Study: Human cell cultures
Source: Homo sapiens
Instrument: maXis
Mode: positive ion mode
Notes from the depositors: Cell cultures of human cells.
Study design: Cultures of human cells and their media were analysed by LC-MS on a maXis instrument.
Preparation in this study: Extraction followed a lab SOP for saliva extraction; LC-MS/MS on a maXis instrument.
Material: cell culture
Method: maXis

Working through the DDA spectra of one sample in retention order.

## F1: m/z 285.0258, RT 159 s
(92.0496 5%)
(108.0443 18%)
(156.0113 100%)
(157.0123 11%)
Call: Peaks explained: 156.0113 C6H6NO2S+, 108.0443 C6H6NO+. Best structure, with high confidence: Sulfachloropyridazine, Nc1ccc(S(=O)(=O)Nc2ccc(Cl)nn2)cc1 (C10H9ClN4O2S, [M+H]+). Confidence 0.91.
Ranked candidates for C10H9ClN4O2S [M+H]+: Sulfachloropyridazine, Nc1ccc(S(=O)(=O)Nc2ccc(Cl)nn2)cc1 0.91 | Sulfaclozine, Nc1ccc(S(=O)(=O)Nc2cncc(Cl)n2)cc1 0.04 | none of these 0.05

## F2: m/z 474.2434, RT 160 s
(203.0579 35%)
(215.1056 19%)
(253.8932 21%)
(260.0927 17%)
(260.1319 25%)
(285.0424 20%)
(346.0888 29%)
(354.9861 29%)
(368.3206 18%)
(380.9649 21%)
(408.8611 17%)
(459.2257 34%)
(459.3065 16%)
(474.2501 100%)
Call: Unknown.

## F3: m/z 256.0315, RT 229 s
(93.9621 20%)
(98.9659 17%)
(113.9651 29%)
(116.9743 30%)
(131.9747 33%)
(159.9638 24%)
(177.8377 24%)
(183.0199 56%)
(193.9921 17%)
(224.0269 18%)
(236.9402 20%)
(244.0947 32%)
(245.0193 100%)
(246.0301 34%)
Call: Unknown.

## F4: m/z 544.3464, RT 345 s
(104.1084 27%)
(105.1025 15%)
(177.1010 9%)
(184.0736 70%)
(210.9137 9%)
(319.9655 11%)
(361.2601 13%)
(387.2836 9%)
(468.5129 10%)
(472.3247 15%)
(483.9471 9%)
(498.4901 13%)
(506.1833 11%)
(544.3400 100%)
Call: Peaks explained: 184.0736 C5H15NO4P+, 104.1084 C5H14NO+. [M+H]+ of LPC 20:4, C28H50NO7P (rule-based lipid annotation).

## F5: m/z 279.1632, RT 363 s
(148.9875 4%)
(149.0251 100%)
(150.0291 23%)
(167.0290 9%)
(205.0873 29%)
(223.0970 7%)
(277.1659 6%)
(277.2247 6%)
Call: Assigned ions: 205.0873 C12H13O3+, 149.0251 C8H5O3+. C16H23O4+; most likely C16H22O4 as [M+H]+. No structure assigned. Class: Benzene and substituted derivatives. Confidence 0.98.

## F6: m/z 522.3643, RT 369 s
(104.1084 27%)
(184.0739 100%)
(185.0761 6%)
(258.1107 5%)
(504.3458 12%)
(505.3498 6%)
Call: Assigned ions: 504.3458 C26H51NO6P+, 184.0739 C5H15NO4P+, 104.1084 C5H14NO+. Composition C26H53NO7P+; not identified further. Confidence 1.00.

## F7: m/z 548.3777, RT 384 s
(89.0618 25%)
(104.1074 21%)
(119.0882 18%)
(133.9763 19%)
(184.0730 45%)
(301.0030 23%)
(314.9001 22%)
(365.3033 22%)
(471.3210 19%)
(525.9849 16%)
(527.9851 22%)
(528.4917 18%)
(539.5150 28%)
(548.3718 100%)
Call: Fragment formulas: 365.3033 C23H41O3+, 184.0730 C5H15NO4P+. Lipid: LPC 20:2 (C28H54NO7P, [M+H]+). Double-bond position and branching are not determined.

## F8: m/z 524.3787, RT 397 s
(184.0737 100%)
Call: Composition C26H55NO7P+; not identified further. Class: Glycerophospholipids. Confidence 1.00.

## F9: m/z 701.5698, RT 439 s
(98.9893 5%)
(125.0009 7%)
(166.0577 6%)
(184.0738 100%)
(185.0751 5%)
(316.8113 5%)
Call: Main product ions: 184.0738 C5H15NO4P+, 125.0009 C2H6O4P+. [M+H]+ of SM 34:2;O2, C39H77N2O6P. Confidence 0.93.

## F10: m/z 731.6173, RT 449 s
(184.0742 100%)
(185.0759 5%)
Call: Composition C41H84N2O6P+; not identified further. Confidence 1.00.

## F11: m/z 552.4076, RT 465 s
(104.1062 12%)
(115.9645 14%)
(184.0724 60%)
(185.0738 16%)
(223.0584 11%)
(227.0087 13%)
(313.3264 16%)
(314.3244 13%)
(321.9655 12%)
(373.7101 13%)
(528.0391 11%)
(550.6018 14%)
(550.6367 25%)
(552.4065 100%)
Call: Assigned ions: 184.0724 C5H15NO4P+, 104.1062 C5H14NO+. lysophosphatidylcholine; LPC 20:0; C28H58NO7P; [M+H]+. Branching and the place of the chain on the backbone are not determined.

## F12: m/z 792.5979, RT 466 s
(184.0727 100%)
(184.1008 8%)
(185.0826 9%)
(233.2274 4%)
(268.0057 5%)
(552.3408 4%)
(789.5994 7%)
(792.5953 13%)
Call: Fragment formulas: 233.2274 C17H29+, 185.0826 C9H13O4+, 184.0727 C5H15NO4P+. [M+H]+ of PC O-38:6, C46H82NO7P (rule-based lipid annotation). Only the total of carbons and double bonds is known.

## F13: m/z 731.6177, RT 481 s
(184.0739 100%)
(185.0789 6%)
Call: Composition C41H84N2O6P+; not identified further. Confidence 1.00.

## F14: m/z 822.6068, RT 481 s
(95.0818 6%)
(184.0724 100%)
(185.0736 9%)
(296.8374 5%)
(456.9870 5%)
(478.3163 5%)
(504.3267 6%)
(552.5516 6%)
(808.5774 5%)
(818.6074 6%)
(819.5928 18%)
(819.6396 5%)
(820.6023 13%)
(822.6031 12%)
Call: Fragments: 552.5516 C39H70N+, 184.0724 C5H15NO4P+. Composition C47H85NO8P+; not identified further. Confidence 0.97.

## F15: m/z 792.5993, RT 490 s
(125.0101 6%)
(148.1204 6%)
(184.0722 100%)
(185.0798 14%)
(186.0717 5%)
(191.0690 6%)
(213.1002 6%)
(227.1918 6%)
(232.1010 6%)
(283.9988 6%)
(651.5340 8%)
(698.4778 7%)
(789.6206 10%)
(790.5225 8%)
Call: Peaks explained: 191.0690 C11H11O3+, 185.0798 C9H13O4+, 184.0722 C5H15NO4P+. ether phosphatidylcholine; PC O-38:6; C46H82NO7P; [M+H]+.

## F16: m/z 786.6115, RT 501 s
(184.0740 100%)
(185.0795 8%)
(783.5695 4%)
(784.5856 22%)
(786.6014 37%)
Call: Composition C44H85NO8P+; not identified further. Class: Glycerophospholipids. Confidence 1.00.

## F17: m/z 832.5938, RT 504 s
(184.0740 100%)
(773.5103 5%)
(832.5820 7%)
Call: Assigned ions: 773.5103 C45H74O8P+, 184.0740 C5H15NO4P+. C48H83NO8P+; most likely C48H82NO8P as [M+H]+. No structure assigned. Confidence 0.96.

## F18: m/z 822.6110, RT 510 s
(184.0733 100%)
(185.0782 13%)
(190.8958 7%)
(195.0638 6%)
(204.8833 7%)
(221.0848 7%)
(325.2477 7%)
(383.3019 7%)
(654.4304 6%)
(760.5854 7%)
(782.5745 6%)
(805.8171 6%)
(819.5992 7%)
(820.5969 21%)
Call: Assigned ions: 782.5745 C44H81NO8P+, 184.0733 C5H15NO4P+. Composition C47H85NO8P+; not identified further. Class: Glycerophospholipids. Confidence 0.95.

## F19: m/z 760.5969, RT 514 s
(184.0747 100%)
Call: C42H83NO8P+; most likely C42H82NO8P as [M+H]+. No structure assigned. Confidence 0.96.

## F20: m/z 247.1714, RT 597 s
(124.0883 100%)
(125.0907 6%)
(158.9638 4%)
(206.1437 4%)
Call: Composition C12H19N6+; not identified further. Confidence 0.92.
